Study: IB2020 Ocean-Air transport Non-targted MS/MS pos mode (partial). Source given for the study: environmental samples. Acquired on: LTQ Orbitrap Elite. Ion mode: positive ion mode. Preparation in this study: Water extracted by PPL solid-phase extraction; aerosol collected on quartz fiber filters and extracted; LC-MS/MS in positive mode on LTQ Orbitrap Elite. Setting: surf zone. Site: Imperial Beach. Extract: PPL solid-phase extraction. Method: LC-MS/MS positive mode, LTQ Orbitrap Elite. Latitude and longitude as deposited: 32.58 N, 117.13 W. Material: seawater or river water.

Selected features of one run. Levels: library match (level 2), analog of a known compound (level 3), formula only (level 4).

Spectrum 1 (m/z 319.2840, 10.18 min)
57.0695, int 10 = C4H9+ | 71.0851, int 21 = C5H11+ | 85.1007, int 19 = C6H13+ | 89.0592, int 100 | 95.0851, int 3 | 97.1008, int 3 = C7H13+ | 107.0697, int 10 = C4H11O3+ | 109.1007, int 3 |
130.0858, int 4 | 133.0854, int 24 | 151.0960, int 34 = C6H15O4+ | 231.1376, int 3 | 241.1212, int 4 | 301.2529, int 3
Assignment: Triethylene Glycol Monododecyl Ether, C18H38O4, [M+H]+, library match (level 2). SMILES CCCCCCCCCCCCOCCOCCOCCO Branching and double-bond position are not determined by this spectrum.

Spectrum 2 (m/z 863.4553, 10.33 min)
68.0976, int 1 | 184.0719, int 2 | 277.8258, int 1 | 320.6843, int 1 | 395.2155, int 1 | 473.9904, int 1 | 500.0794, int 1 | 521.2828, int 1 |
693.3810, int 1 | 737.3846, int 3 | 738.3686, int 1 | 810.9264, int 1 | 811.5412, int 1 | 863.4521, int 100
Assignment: No confident match or formula.

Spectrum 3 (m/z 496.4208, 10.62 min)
59.0488, int 3 | 71.0851, int 10 = C5H11+ | 87.0432, int 2 | 89.0592, int 83 | 97.1004, int 2 | 107.0698, int 6 = C4H11O3+ | 117.0907, int 4 = C6H13O2+ | 133.0855, int 100 |
151.0959, int 5 = C6H15O4+ | 177.1118, int 24 | 195.1227, int 8 = C8H19O5+ | 239.1481, int 9 = C10H23O6+ | 283.1743, int 43 = C12H27O7+
Assignment: Ion C26H58NO7+, likely [M+NH4]+ of C26H54O7; structure open. Class: Organooxygen compounds. Confidence 0.91.
Possible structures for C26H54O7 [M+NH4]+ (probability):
3,6,9,12,15,18-Hexaoxadotriacontan-1-ol, CCCCCCCCCCCCCCOCCOCCOCCOCCOCCOCCO, p=0.30
CCCCCCCCCCCCC(C)OCCOCCOCCOCCOCCOCCO (in silico), p=0.07
not listed, p=0.63

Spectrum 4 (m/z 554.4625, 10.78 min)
57.0701, int 26 = C4H9+ | 59.0494, int 45 = C3H7O+ | 71.0851, int 100 = C5H11+ | 83.0855, int 5 = C6H11+ | 89.0596, int 3 | 97.1008, int 11 = C7H13+ | 101.0957, int 9 = C6H13O+ | 111.1169, int 8 = C8H15+ |
113.1321, int 17 = C8H17+ | 117.0905, int 57 = C6H13O2+ | 171.1740, int 4 = C11H23O+ | 175.1329, int 7 = C9H19O3+ | 233.1752, int 6 | 381.2034, int 3
Assignment: Ion C29H64NO8+, likely [M+NH4]+ of C29H60O8; structure open. Class: Organooxygen compounds. Confidence 0.98.
Possible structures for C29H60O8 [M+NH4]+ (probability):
CCCCCCCCOCC(C)OCC(C)OCC(C)OCC(C)OCC(C)OCC(C)OCC(C)O (in silico), p=0.14
CCCCC(CC)COCC(C)OCC(C)OCC(C)OCC(C)OCC(C)OCC(C)OCC(C)O (in silico), p=0.06
not listed, p=0.80

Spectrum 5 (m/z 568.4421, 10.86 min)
57.0696, int 28 = C4H9+ | 59.0488, int 33 = C3H7O+ | 71.0851, int 100 = C5H11+ | 73.0643, int 11 = C4H9O+ | 83.0849, int 9 = C6H11+ | 89.0593, int 17 = C4H9O2+ | 90.0544, int 10 | 97.1008, int 12 = C7H13+ |
113.1319, int 16 = C8H17+ | 117.0542, int 12 = C5H9O3+ | 117.0904, int 38 = C6H13O2+ | 131.0699, int 57 = C6H11O3+ | 133.0854, int 19 = C6H13O3+ | 326.2687, int 8
Assignment: Ion C29H62NO9+, likely [M+NH4]+ of C29H58O9; structure open. Confidence 0.97.

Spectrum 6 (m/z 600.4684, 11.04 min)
57.0695, int 9 = C4H9+ | 71.0851, int 18 = C5H11+ | 73.0644, int 5 = C4H9O+ | 85.1007, int 18 = C6H13+ | 87.0436, int 6 = C4H7O2+ | 89.0592, int 100 = C4H9O2+ | 99.1162, int 3 = C7H15+ | 107.0697, int 7 = C4H11O3+ |
111.1162, int 4 = C8H15+ | 117.0904, int 8 = C6H13O2+ | 130.0858, int 4 | 133.0854, int 87 = C6H13O3+ | 177.1116, int 21 = C8H17O4+ | 257.2470, int 4 = C16H33O2+
Assignment: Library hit: Polidocanol; C30H62O10; [M+NH4]+; CCCCCCCCCCCCOCCOCCOCCOCCOCCOCCOCCOCCOCCO. Branching and double-bond position are not determined by this spectrum.

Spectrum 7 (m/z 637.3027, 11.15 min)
459.2166, int 5 = C30H27N4O+ | 513.2279, int 2 | 545.2529, int 100 = C34H33N4O3+ | 546.2560, int 27 | 563.2634, int 8 = C34H35N4O4+ | 564.2657, int 2 | 573.2474, int 22 = C35H33N4O4+ | 574.2507, int 6 |
577.2796, int 3 | 605.2735, int 34 = C36H37N4O5+ | 606.2772, int 10 | 637.2996, int 22 = C37H41N4O6+ precursor
Assignment: Ion C37H41N4O6+, likely [M+H]+ of C37H40N4O6; structure open. Class: Tetrapyrroles and derivatives. Confidence 0.99.
Possible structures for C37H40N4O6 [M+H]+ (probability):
C=Cc1c(C)c2cc3[nH]c(cc4nc(c(CC(=O)OC)c5nc(cc1[nH]2)C(C)=C5C(=O)OC)C(CCC(=O)OC)C4C)c(C)c3C=C, p=0.33
C=Cc1cc2cc3[nH]c(cc4nc(cc5nc(cc1[nH]2)C(C)=C5CCC(=O)OC)C(CCC(=O)OC)=C4C)c(C)c3CCC(=O)OC, p=0.03
not listed, p=0.64

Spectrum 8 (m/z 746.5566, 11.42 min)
86.0964, int 3 | 104.1065, int 100 = C5H14NO+ | 105.1096, int 5 | 132.1014, int 40 = C6H14NO2+ | 133.1049, int 3 | 178.1069, int 7 = C7H16NO4+ | 385.1767, int 13 | 472.3599, int 4 |
473.3619, int 2 | 493.2712, int 3 | 746.5536, int 33 = C44H76NO8+ precursor
Assignment: Ion C44H76NO8+, likely [M+H]+ of C44H75NO8; structure open. Confidence 0.99.

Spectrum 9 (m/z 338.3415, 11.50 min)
81.0694, int 10 = C6H9+ | 83.0850, int 20 = C6H11+ | 95.0850, int 14 = C7H11+ | 97.1006, int 27 = C7H13+ | 100.0751, int 10 = C5H10NO+ | 109.1006, int 13 = C8H13+ | 111.1163, int 18 = C8H15+ | 114.0908, int 16 = C6H12NO+ |
128.1065, int 13 = C7H14NO+ | 135.1163, int 16 = C10H15+ | 149.1320, int 15 = C11H17+ | 303.3036, int 32 = C22H39+ | 321.3140, int 28 = C22H41O+ | 338.3406, int 100 = C22H44NO+ precursor
Assignment: C22H43NO, seen as [M+H]+: FA 22:1 amide.

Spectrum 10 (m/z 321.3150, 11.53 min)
69.0694, int 7 = C5H9+ | 81.0694, int 8 = C6H9+ | 83.0850, int 14 = C6H11+ | 95.0850, int 12 = C7H11+ | 97.1006, int 18 = C7H13+ | 109.1006, int 11 = C8H13+ | 111.1163, int 11 = C8H15+ | 121.1007, int 5 = C9H13+ |
123.1163, int 7 = C9H15+ | 135.1163, int 7 = C10H15+ | 137.1319, int 4 = C10H17+ | 149.1319, int 6 = C11H17+ | 303.3036, int 23 = C22H39+ | 321.3139, int 100 = C22H41O+ precursor
Assignment: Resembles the [M+H-H2O]+ spectrum of FA 18:1 (m/z 265.2526); the precursor differs by +C4H8. That gives C22H41O+. Most simply C4H8 more (longer chain), position undetermined. Co-elutes with 9, which gives this ion as a fragment: possibly formed in the source.

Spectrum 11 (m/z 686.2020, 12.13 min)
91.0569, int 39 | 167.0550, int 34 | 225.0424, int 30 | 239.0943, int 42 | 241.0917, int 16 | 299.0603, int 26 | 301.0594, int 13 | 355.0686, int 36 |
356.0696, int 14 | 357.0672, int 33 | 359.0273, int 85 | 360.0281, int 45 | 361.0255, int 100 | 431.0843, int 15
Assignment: No confident match or formula.

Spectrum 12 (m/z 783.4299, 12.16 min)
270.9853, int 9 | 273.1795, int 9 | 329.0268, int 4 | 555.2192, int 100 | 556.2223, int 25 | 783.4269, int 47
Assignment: Unassigned.

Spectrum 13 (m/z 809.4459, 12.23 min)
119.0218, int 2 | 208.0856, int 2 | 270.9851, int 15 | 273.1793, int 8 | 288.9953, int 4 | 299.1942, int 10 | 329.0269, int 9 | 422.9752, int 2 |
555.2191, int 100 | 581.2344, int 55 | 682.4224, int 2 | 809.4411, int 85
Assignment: Unassigned.

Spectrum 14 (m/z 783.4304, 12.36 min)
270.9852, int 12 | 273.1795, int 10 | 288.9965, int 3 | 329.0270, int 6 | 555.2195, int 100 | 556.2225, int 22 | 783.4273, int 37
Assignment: Not annotated.

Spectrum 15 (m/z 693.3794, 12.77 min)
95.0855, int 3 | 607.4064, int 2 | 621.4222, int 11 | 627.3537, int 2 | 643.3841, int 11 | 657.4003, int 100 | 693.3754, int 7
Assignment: No annotation.

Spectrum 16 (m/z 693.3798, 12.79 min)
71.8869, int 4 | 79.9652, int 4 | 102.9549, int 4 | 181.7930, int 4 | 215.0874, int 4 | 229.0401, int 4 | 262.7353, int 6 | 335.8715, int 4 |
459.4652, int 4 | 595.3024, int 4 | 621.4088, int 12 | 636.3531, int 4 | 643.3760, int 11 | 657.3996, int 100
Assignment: Unknown.

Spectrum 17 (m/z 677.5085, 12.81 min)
79.9430, int 1 | 128.0314, int 5 = C3H7NNaO3+ | 129.0255, int 1 | 227.9244, int 1 | 252.8889, int 1 | 348.2493, int 2 = C19H35NNaO3+ | 393.2944, int 1 | 417.2686, int 2 |
435.2820, int 38 = C22H40N2NaO5+ | 449.2953, int 3 | 572.4579, int 2 | 590.4744, int 14 | 659.4956, int 6 = C37H68N2NaO6+ | 677.5059, int 100 = C37H70N2NaO7+ precursor
Assignment: Ion C37H70N2NaO7+, likely [M+Na]+ of C37H70N2O7; structure open. Class: Carboxylic acids and derivatives. Confidence 0.97.
Possible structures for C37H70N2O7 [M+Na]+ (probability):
CC(C)CCCCCCCCCCCC(=O)OC(CCCCCCCCCCCC(C)C)CC(=O)NCC(=O)NC(CO)C(=O)O, p=0.45
NAGlySer 15:0/17:0, CCCCCCCCCCCCCCC(=O)OC(CCCCCCCC)CCCCCCCC(=O)NCC(=O)NC(CO)C(=O)O, p=0.11
CCCC(C)CCCCCCCCCC(CC(=O)NCC(=O)NC(CO)C(=O)O)OC(=O)CCCCCCCCCCCC(C)C, p=0.08
CCCCCCCCCCCCCC(=O)OC(CCCCCCCCC)CCCCCCCC(=O)NCC(=O)NC(CO)C(=O)O, p=0.04
not listed, p=0.32

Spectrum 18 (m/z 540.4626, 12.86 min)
89.0595, int 7 | 90.0545, int 100 = C3H8NO2+ | 109.1005, int 5 = C8H13+ | 121.1007, int 7 = C9H13+ | 133.0855, int 8 | 135.1162, int 6 = C10H15+ | 205.1950, int 6 = C15H25+ | 209.1894, int 5 = C14H25O+ |
237.2204, int 8 = C16H29O+ | 252.2310, int 5 = C16H30NO+ | 298.2368, int 13 = C17H32NO3+ | 312.2524, int 29 = C18H34NO3+ | 326.2675, int 21 = C19H36NO3+ | 330.2615, int 6
Assignment: Ion C32H62NO5+, likely [M+H]+ of C32H61NO5; structure open. Class: Carboxylic acids and derivatives. Confidence 0.98.

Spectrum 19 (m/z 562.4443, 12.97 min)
320.2187, int 2 = C17H31NNaO3+ | 334.2343, int 20 = C18H33NNaO3+ | 335.2377, int 4 | 348.2498, int 2 = C19H35NNaO3+ | 349.2552, int 1 | 562.4429, int 100 = C32H61NNaO5+ precursor
Assignment: Ion C32H61NNaO5+, likely [M+Na]+ of C32H61NO5; structure open. Confidence 0.99.
Possible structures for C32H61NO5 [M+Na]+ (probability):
2-(8-tetradecanoyloxyhexadecanoylamino)acetic acid, CCCCCCCCCCCCCC(=O)OC(CCCCCCCC)CCCCCCC(=O)NCC(=O)O, p=0.14
CC(C)CCCCCCCCCCC(=O)OC(CCCCCCCCCCC(C)C)CC(=O)NCC(=O)O, p=0.07
CCCCCCCCCCCCCC(=O)OC(CCCCCCCCCCCCC)CC(=O)NCC(=O)O (in silico), p=0.06
not listed, p=0.73

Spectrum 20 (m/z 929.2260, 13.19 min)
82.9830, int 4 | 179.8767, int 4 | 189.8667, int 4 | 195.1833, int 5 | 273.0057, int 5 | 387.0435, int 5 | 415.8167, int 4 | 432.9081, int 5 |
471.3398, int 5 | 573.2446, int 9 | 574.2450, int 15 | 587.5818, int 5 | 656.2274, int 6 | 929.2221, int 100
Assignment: Not annotated.

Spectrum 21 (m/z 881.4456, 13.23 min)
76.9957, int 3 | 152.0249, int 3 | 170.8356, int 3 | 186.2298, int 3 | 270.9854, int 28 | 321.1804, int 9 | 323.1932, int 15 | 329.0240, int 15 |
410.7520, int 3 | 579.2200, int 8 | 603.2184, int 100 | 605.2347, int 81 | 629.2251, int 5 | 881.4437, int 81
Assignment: Not annotated.

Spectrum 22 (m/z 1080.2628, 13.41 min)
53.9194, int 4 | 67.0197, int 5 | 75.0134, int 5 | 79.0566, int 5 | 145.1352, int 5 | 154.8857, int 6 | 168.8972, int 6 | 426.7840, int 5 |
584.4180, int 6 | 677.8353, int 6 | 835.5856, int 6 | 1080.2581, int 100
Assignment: Unassigned.

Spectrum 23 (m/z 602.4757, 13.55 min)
348.2498, int 3 = C19H35NNaO3+ | 349.2528, int 1 | 362.2655, int 32 = C20H37NNaO3+ | 363.2687, int 7 | 602.4734, int 100 = C35H65NNaO5+ precursor
Assignment: Ion C35H65NNaO5+, likely [M+Na]+ of C35H65NO5; structure open. Class: Carboxylic acids and derivatives. Confidence 0.99.
Possible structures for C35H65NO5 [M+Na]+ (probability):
COC(=O)CNC(=O)CC(CCCCCCCCCCCC(C)C)OC(=O)CCC=CCCCCCCCC(C)C, p=0.13
2-[9-[(Z)-pentadec-9-enoyl]oxyoctadecanoylamino]acetic acid, CCCCCC=CCCCCCCCC(=O)OC(CCCCCCCCC)CCCCCCCC(=O)NCC(=O)O, p=0.12
CC(C)CCCCCCCC=CCCC(=O)OC(CCCCCCCCCCCCC(C)C)CC(=O)NCC(=O)O (in silico), p=0.07
not listed, p=0.68

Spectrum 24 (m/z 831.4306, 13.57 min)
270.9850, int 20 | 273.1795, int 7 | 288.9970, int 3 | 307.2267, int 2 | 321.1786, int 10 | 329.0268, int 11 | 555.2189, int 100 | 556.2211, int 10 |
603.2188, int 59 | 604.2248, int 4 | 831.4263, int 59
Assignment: No confident match or formula.

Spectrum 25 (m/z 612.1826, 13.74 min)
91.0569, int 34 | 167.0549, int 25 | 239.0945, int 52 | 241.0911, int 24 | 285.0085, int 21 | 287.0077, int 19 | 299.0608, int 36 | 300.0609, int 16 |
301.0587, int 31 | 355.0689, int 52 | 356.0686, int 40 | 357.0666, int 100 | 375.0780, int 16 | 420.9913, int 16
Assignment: No confident match or formula.

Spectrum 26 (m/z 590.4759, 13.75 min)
348.2498, int 22 = C19H35NNaO3+ | 349.2531, int 4 | 362.2649, int 3 = C20H37NNaO3+ | 590.4738, int 100 = C34H65NNaO5+ precursor
Assignment: Ion C34H65NNaO5+, likely [M+Na]+ of C34H65NO5; structure open. Class: Carboxylic acids and derivatives. Confidence 0.99.
Possible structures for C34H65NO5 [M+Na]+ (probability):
CC(C)CCCCCCCCCCCC(=O)OC(CCCCCCCCCCCC(C)C)CC(=O)NCC(=O)O, p=0.30
NAGly 15:0/17:0, CCCCCCCCCCCCCCC(=O)OC(CCCCCCCC)CCCCCCCC(=O)NCC(=O)O, p=0.19
CCCCCCCCCCCCCCC(CC(=O)NCC(=O)O)OC(=O)CCCCCCCCCCCC(C)C, p=0.06
not listed, p=0.45

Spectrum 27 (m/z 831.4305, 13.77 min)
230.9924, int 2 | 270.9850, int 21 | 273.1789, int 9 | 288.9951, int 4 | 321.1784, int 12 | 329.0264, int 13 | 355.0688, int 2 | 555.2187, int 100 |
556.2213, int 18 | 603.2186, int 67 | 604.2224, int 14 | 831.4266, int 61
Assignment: Not annotated.

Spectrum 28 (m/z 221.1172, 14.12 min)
84.9599, int 2 | 102.9705, int 2 | 120.9802, int 3 | 137.0587, int 3 = C8H9O2+ | 161.0591, int 2 = C10H9O2+ | 161.0954, int 5 = C11H13O+ | 165.0542, int 42 = C9H9O3+ | 175.0747, int 2 = C11H11O2+ |
175.1115, int 5 = C12H15O+ | 179.1061, int 32 = C11H15O2+ | 193.1212, int 5 = C12H17O2+ | 203.0696, int 2 | 203.1060, int 9 = C13H15O2+ | 221.1161, int 100 = C13H17O3+ precursor
Assignment: Composition C13H17O3+; not identified further. Confidence 1.00.

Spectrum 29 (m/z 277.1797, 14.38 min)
147.0796, int 2 | 161.0953, int 2 = C11H13O+ | 165.0538, int 2 = C9H9O3+ | 175.1112, int 3 = C12H15O+ | 203.1058, int 2 = C13H15O2+ | 217.1210, int 3 = C14H17O2+ | 219.1376, int 2 = C14H19O2+ | 221.1163, int 8 = C13H17O3+ |
231.1367, int 4 = C15H19O2+ | 235.1684, int 48 = C15H23O2+ | 253.8796, int 2 | 259.1319, int 3 | 259.1680, int 3 = C17H23O2+ | 277.1792, int 100 = C17H25O3+ precursor
Assignment: Composition C17H25O3+; not identified further. Confidence 0.99.

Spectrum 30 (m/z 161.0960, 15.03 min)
105.0694, int 3 = C8H9+ | 119.0848, int 1 = C9H11+ | 133.0644, int 2 = C9H9O+ | 133.1007, int 7 = C10H13+ | 143.0849, int 1 = C11H11+ | 146.0722, int 1 = C10H10O+• | 161.0956, int 100 = C11H13O+ precursor
Assignment: Composition C11H13O+; not identified further. Possibly formed in the source. Confidence 1.00.

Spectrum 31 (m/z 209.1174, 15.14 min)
86.0032, int 4 | 111.0434, int 6 = C6H7O2+ | 135.0796, int 5 = C9H11O+ | 149.0959, int 10 = C10H13O+ | 149.1311, int 5 | 153.0547, int 7 = C8H9O3+ | 163.0754, int 7 = C10H11O2+ | 163.1109, int 11 = C11H15O+ |
166.9433, int 3 | 167.0701, int 3 = C9H11O3+ | 181.1223, int 6 = C11H17O2+ | 191.1064, int 13 = C12H15O2+ | 203.9372, int 5 | 209.1167, int 100 = C12H17O3+ precursor
Assignment: Composition C12H17O3+; not identified further. Confidence 1.00.

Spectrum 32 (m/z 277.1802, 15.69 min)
133.1015, int 1 | 159.1170, int 3 = C12H15+ | 177.0904, int 1 | 183.1174, int 1 | 189.0112, int 1 | 189.1269, int 2 = C13H17O+ | 203.1074, int 3 | 221.1168, int 10 = C13H17O3+ |
231.1013, int 3 | 231.1381, int 4 = C15H19O2+ | 235.1685, int 48 = C15H23O2+ | 259.1337, int 3 | 259.1694, int 2 | 277.1787, int 100 = C17H25O3+ precursor
Assignment: Composition C17H25O3+; not identified further. Confidence 0.99.
Possible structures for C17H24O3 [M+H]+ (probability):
(2,6-ditert-butyl-4-formylphenyl) acetate, CC(=O)Oc1c(C(C)(C)C)cc(C=O)cc1C(C)(C)C, p=0.09
1-(3,5-ditert-butyl-4-hydroxyphenyl)propane-1,2-dione, CC(=O)C(=O)c1cc(C(C)(C)C)c(O)c(C(C)(C)C)c1, p=0.06
(2,4-ditert-butyl-6-formylphenyl) acetate, CC(=O)Oc1c(C=O)cc(C(C)(C)C)cc1C(C)(C)C, p=0.04
3,5-Di-tert-butyl-4-hydroxycinnamic acid, (E)-, CC(C)(C)c1cc(C=CC(=O)O)cc(C(C)(C)C)c1O, p=0.04
not listed, p=0.77
